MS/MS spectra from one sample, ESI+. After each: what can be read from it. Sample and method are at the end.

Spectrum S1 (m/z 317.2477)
317.247 100 precursor
133.101 38 C10H13+
119.086 36 C9H11+
91.054 34 C7H7+
105.070 32 C8H9+
161.133 31 C12H17+
147.117 27 C11H15+
81.070 23 C6H9+
131.086 22 C10H11+
285.221 21 C20H29O+ (loss of CH4O)
95.086 20 C7H11+
67.055 20 C5H7+
145.101 19 C11H13+
175.148 18 C13H19+
159.117 18 C12H15+
117.070 18 C9H9+
173.133 17 C13H17+
121.101 16 C9H13+
109.101 16 C8H13+
93.070 15 C7H9+
69.070 14 C5H9+
187.148 13 C14H19+
107.086 12 C8H11+
267.211 12 C20H27+ (loss of CH6O2)
55.055 11 C4H7+
183.117 10
201.164 10 C15H21+
79.054 9 C6H7+
83.086 9 C6H11+
169.101 9 C13H13+
135.117 8 C10H15+
189.163 8 C14H21+
197.133 7
185.132 7 C14H17+
141.070 7 C11H9+
97.101 6 C7H13+
Assignment: Ion formula C21H33O2+; adduct and structure open. Elutes at 7.3 min.

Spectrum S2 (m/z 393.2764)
155.010 100 C3H8O5P+
98.984 79 H4O4P+
57.070 15 C4H9+
71.086 14 C5H11+
85.101 9 C6H13+
57.034 9 C3H5O+
Assignment: Ion formula C20H42O5P+; adduct and structure open. Elutes at 7.5 min.
Chance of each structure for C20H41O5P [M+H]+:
  CCCCCCCCCCCCCCCCCOCC1COP(=O)(O)O1, p=0.14
  CC(C)CCCCCCCCCCCCCCOCC1COP(=O)(O)O1 (in silico), p=0.04
  other, p=0.82

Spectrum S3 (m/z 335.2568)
335.257 100 precursor
179.143 34 C12H19O+
123.080 20 C8H11O+
95.086 9 C7H11+
279.195 8
303.232 7 C20H31O2+ (loss of CH4O)
81.070 6 C6H9+
69.070 4 C5H9+
109.101 4 C8H13+
137.096 4 C9H13O+
121.101 4 C9H13+
109.065 4 C7H9O+
67.055 3 C5H7+
93.070 3 C7H9+
119.085 3 C9H11+
83.086 3 C6H11+
71.086 3 C5H11+
107.085 3 C8H11+
55.055 2 C4H7+
151.112 2 C10H15O+
165.127 2 C11H17O+
79.054 2 C6H7+
133.101 2 C10H13+
123.117 2 C9H15+
139.112 2 C9H15O+
105.070 2 C8H9+
97.101 2 C7H13+
205.159 2 C14H21O+
135.117 2 C10H15+
145.101 2 C11H13+
149.096 1 C10H13O+
149.132 1 C11H17+
135.080 1 C9H11O+
159.117 1 C12H15+
187.148 1 C14H19+
167.143 1
Assignment: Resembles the [M+H]+ spectrum of FA 18:3 methyl ester (m/z 293.2475); the precursor differs by +C2H2O. (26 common, 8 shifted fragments) So [M+H]+ of C21H34O3. The scaffold is a hypothesis. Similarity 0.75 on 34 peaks. Elutes at 7.4 min.

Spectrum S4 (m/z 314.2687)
76.040 100 C2H6NO2+
57.070 18 C4H9+
71.086 16 C5H11+
95.086 16 C7H11+
85.101 11 C6H13+
109.101 9 C8H13+
81.070 9 C6H9+
83.086 7 C6H11+
69.070 4 C5H9+
97.101 4 C7H13+
239.237 4
67.055 4 C5H7+
123.117 4 C9H15+
271.242 4
Assignment: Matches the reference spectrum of N-palmitoylglycine. Formula C18H35NO3, ion [M+H]+, structure CCCCCCCCCCCCCCCC(=O)NCC(=O)O. The spectrum does not place double bonds or branches. Belongs to Carboxylic acids and derivatives. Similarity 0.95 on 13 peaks. Elutes at 7.3 min.

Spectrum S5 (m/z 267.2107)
267.211 100 precursor
183.117 25 C14H15+ (loss of C6H12)
141.070 14 C11H9+
197.132 12 C15H17+ (loss of C5H10)
157.101 11 C12H13+
169.101 11 C13H13+ (loss of C7H14)
225.164 8 C17H21+ (loss of C3H6)
185.132 8 C14H17+ (loss of C6H10)
129.070 8 C10H9+
211.148 7 C16H19+ (loss of C4H8)
171.117 7 C13H15+ (loss of C7H12)
155.085 5 C12H11+
131.085 5 C10H11+
199.148 5 C15H19+ (loss of C5H8)
67.055 4 C5H7+
95.085 4 C7H11+
143.085 4 C11H11+
81.070 4 C6H9+
57.070 4 C4H9+
117.070 3 C9H9+
145.101 3 C11H13+
159.117 3 C12H15+
173.132 3 C13H17+ (loss of C7H10)
239.179 3 C18H23+ (loss of C2H4)
109.101 2 C8H13+
105.070 2 C8H9+
85.101 2 C6H13+
133.101 2 C10H13+
69.070 2 C5H9+
187.148 2 C14H19+ (loss of C6H8)
119.086 2 C9H11+
93.070 1 C7H9+
201.163 1 C15H21+ (loss of C5H6)
107.085 1 C8H11+
91.054 1 C7H7+
121.101 1 C9H13+
Assignment: Ion formula C20H27+; adduct and structure open. Elutes at 7.5 min.

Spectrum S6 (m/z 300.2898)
62.060 100 C2H8NO+
283.263 12 C18H35O2+ (loss of NH3)
300.290 12 precursor
71.086 7 C5H11+
57.070 6 C4H9+
282.279 4 C18H36NO+ (loss of H2O)
95.086 4 C7H11+
85.101 3 C6H13+
Assignment: Putatively Palmitoylethanolamide (C18H37NO2, [M+H]+): CCCCCCCCCCCCCCCC(=O)NCCO The spectrum does not place double bonds or branches. Belongs to Organic acids and derivatives > Carboximidic acids and derivatives. Elutes at 7.3 min.

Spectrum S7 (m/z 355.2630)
355.261 100 precursor
93.070 74 C7H9+
121.065 63 C8H9O+
117.070 38 C9H9+
309.221 38 C22H29O+ (loss of C2H6O)
91.054 34 C7H7+
119.085 34 C9H11+
143.085 31 C11H11+
131.085 27 C10H11+
171.117 26 C13H15+
175.075 26 C11H11O2+
129.070 26 C10H9+
267.210 25 C20H27+ (loss of C4H8O2)
157.101 24 C12H13+
145.101 23 C11H13+
147.080 23 C10H11O+
185.132 20 C14H17+
199.148 18 C15H19+
133.101 18 C10H13+
291.210 18 C22H27+ (loss of C2H8O2)
81.070 17 C6H9+
95.085 16 C7H11+
107.085 15 C8H11+
213.164 15 C16H21+
169.101 15 C13H13+
105.070 15 C8H9+
159.117 14 C12H15+
183.117 14 C14H15+
173.132 13 C13H17+
121.101 12 C9H13+
221.133 12
67.055 11 C5H7+
79.054 11 C6H7+
181.049 11
69.070 10 C5H9+
147.117 10 C11H15+
Assignment: Ion formula C24H35O2+; adduct and structure open. Elutes at 7.5 min.

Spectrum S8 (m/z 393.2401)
155.010 100 C3H8O5P+
98.984 79 H4O4P+
57.070 16 C4H9+
71.086 14 C5H11+
85.101 9 C6H13+
57.034 8 C3H5O+
347.259 3
393.239 3 precursor
Assignment: Ion formula C19H38O6P+; adduct and structure open. Class: Glycerophospholipids. Elutes at 7.8 min.
Chance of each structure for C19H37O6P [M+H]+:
  CPA(16:0/0:0), CCCCCCCCCCCCCCCC(=O)OCC1COP(=O)(O)O1, p=0.30
  other, p=0.70

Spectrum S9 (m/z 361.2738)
137.060 100 C8H9O2+
81.070 14 C6H9+
95.085 14 C7H11+
361.273 12 precursor
111.044 11 C6H7O2+
109.101 9 C8H13+
67.055 6 C5H7+
161.096 5 C11H13O+
125.060 5 C7H9O2+
109.065 5 C7H9O+
147.117 5 C11H15+
121.101 5 C9H13+
107.085 5 C8H11+
69.070 4 C5H9+
135.117 4 C10H15+
175.112 4 C12H15O+
97.101 4
83.086 4
133.101 4
149.132 4
123.117 4
149.096 4
179.107 3
151.075 3
161.132 3
57.070 3
315.267 3
163.112 3
Assignment: Ion formula C23H37O3+; adduct and structure open. Elutes at 7.8 min.

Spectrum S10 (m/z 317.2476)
75.044 100 C3H7O2+
57.034 89 C3H5O+
317.248 61 precursor
69.070 37 C5H9+
76.048 27
58.037 25
77.048 24
97.101 21 C7H13+
83.086 20 C6H11+
81.070 19 C6H9+
93.070 18 C7H9+
57.070 17 C4H9+
105.070 17 C8H9+
95.086 17 C7H11+
55.055 16 C4H7+
133.101 16 C10H13+
119.085 16 C9H11+
98.104 15
131.085 15 C10H11+
147.117 14 C11H15+
121.101 12 C9H13+
91.054 12 C7H7+
67.055 12 C5H7+
71.086 11 C5H11+
70.073 11
112.120 10
84.089 10
135.117 9 C10H15+
97.065 9 C6H9O+
299.200 9
107.085 9 C8H11+
59.038 8
145.101 8 C11H13+
79.055 8
111.117 8 C8H15+
143.086 8 C11H11+
Assignment: Ion formula C21H33O2+; adduct and structure open. Elutes at 7.7 min.

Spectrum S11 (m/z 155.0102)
98.984 100 H4O4P+ (loss of C3H4O)
113.964 24
131.974 14
155.010 14 precursor
72.937 12
57.034 12 C3H5O+ (loss of H3PO4)
90.948 7
Assignment: Ion formula C3H8O5P+; adduct and structure open. Elutes at 7.6 min.
Chance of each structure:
  Glycerol 3-phosphate, O=P(O)(O)OCC(O)CO as [M+H-H2O]+, p=0.30
  glycerol 1,2-cyclic phosphate, O=P1(O)OCC(CO)O1 as [M+H]+, p=0.03
  other, p=0.67

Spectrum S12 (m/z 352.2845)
90.055 100 C3H8NO2+
116.071 42
81.070 37 C6H9+
95.086 35 C7H11+
76.040 27
109.101 25 C8H13+
352.288 24 precursor
70.065 23
123.117 18 C9H15+
121.101 17 C9H13+
67.055 15 C5H7+
83.086 14 C6H11+
245.225 14 C18H29+
135.117 12 C10H15+
69.070 12 C5H9+
335.294 11
263.237 10 C18H31O+ (loss of C3H7NO2)
107.085 10 C8H11+
149.133 10 C11H17+
57.070 9 C4H9+
161.132 8 C12H17+
97.101 7 C7H13+
119.085 7 C9H11+
91.055 7 C7H7+
133.101 7 C10H13+
259.241 7
71.049 6
55.055 6 C4H7+
93.070 5 C7H9+
300.823 5
173.133 5
120.004 5
315.848 4
219.213 4
62.909 4
Assignment: Tentative: FA 18:2 amide of alanine (C21H37NO3, [M+H]+). Class: N-acyl amide. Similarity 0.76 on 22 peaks. Elutes at 7.4 min.

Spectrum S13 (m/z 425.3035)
113.000 100 CH6O4P+
75.044 42 C3H7O2+
71.086 20 C5H11+
57.070 19 C4H9+
85.101 14 C6H13+
69.070 6 C5H9+
57.034 6 C3H5O+
81.070 5 C6H9+
425.307 5 precursor
95.086 4 C7H11+
93.070 4
83.086 4
97.101 3
109.101 3
121.101 3
Assignment: C21H46O6P+; most likely C21H45O6P as [M+H]+. No structure assigned. Class: Glycerophospholipids. Elutes at 7.4 min.
Chance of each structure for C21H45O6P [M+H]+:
  CCCCCCCCCCCCCCCCCOCC(O)COP(=O)(O)OC (in silico), p=0.15
  COP(=O)(O)OCC(O)COCCCCCCCCCCCCCCC(C)C (in silico), p=0.03
  CCCCCCCC(C)CCCCCCCCOCC(O)COP(=O)(O)OC (in silico), p=0.03
  other, p=0.79

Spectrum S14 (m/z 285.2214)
285.221 100 precursor
159.117 61 C12H15+
129.070 37 C10H9+
131.085 36 C10H11+
173.132 31 C13H17+
145.101 29 C11H13+
117.070 25 C9H9+
267.211 21 C20H27+ (loss of H2O)
183.117 17 C14H15+
185.132 16 C14H17+
157.101 15 C12H13+
171.117 15 C13H15+
169.101 14 C13H13+
201.127 11 C14H17O+ (loss of C6H12)
197.132 9 C15H17+ (loss of C5H12O)
155.085 9 C12H11+
211.148 8 C16H19+ (loss of C4H10O)
141.070 8 C11H9+
199.148 7 C15H19+ (loss of C5H10O)
143.086 7 C11H11+
225.164 7 C17H21+ (loss of C3H8O)
95.085 6 C7H11+
67.055 6 C5H7+
241.195 5 C18H25+ (loss of C2H4O)
173.096 5 C12H13O+
81.070 5 C6H9+
57.070 5 C4H9+
187.148 5 C14H19+ (loss of C6H10O)
215.143 4 C15H19O+ (loss of C5H10)
109.101 3 C8H13+
201.164 3 C15H21+ (loss of C5H8O)
91.054 3 C7H7+
133.101 3 C10H13+
105.070 3 C8H9+
213.164 2 C16H21+ (loss of C4H8O)
55.055 2
Assignment: Ion formula C20H29O+; adduct and structure open. Class: Prenol lipids. Elutes at 7.3 min.

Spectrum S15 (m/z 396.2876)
155.010 100 C3H8O5P+
98.984 47 H4O4P+
379.260 15 C19H40O5P+ (loss of NH3)
57.070 14 C4H9+
71.086 10 C5H11+
85.101 10 C6H13+
57.034 8 C3H5O+
Assignment: Ion formula C19H43NO5P+; adduct and structure open. Elutes at 7.3 min.
Chance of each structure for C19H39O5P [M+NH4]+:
  CCCCCCCCCCCCCCCCOCC1COP(=O)(O)O1, p=0.18
  other, p=0.82

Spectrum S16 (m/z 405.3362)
387.326 100 C26H43O2+ (loss of H2O)
155.010 23
359.331 20 C25H43O+ (loss of CH2O2)
69.070 12 C5H9+
98.984 12
97.101 10 C7H13+
133.101 9 C10H13+
83.086 9 C6H11+
191.143 8 C13H19O+
119.085 7 C9H11+
95.085 6 C7H11+
175.148 6 C13H19+
57.070 6 C4H9+
107.086 5 C8H11+
55.055 5 C4H7+
111.117 5 C8H15+
81.070 5 C6H9+
135.080 4 C9H11O+
161.132 4 C12H17+
179.143 4 C12H19O+
121.101 4 C9H13+
109.101 4 C8H13+
147.117 4
71.086 4
149.096 3
163.148 3
189.163 3
Assignment: Ion formula C26H45O3+; adduct and structure open. Elutes at 7.3 min.

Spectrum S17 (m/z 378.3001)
116.071 100 C5H10NO2+
70.065 50 C4H8N+
378.296 17 precursor
105.070 11 C8H9+
122.096 6
81.070 6 C6H9+
95.085 4 C7H11+
67.055 3 C5H7+
Assignment: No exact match. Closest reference: 3-hydroxyhexadecanoyl proline, CCCCCCCCCCCCCC(O)CC(=O)N1CCCC1C(=O)O ([M+H-H2O]+ 352.2846), shifted by +26.0157 (+C2H2). 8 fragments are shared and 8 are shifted. That gives C23H40NO3+. Most simply C2H2 more (two carbons and a double bond), position undetermined. The formula is firmer than the structure. Elutes at 7.7 min.

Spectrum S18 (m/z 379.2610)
155.010 100 C3H8O5P+
98.984 78 H4O4P+
57.070 15 C4H9+
71.086 13 C5H11+
85.101 9 C6H13+
57.034 9 C3H5O+
Assignment: C19H40O5P+; most likely C19H39O5P as [M+H]+. No structure assigned. Elutes at 7.3 min.

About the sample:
Source given for the study: environmental samples
Acquired on: Q Exactive
Preparation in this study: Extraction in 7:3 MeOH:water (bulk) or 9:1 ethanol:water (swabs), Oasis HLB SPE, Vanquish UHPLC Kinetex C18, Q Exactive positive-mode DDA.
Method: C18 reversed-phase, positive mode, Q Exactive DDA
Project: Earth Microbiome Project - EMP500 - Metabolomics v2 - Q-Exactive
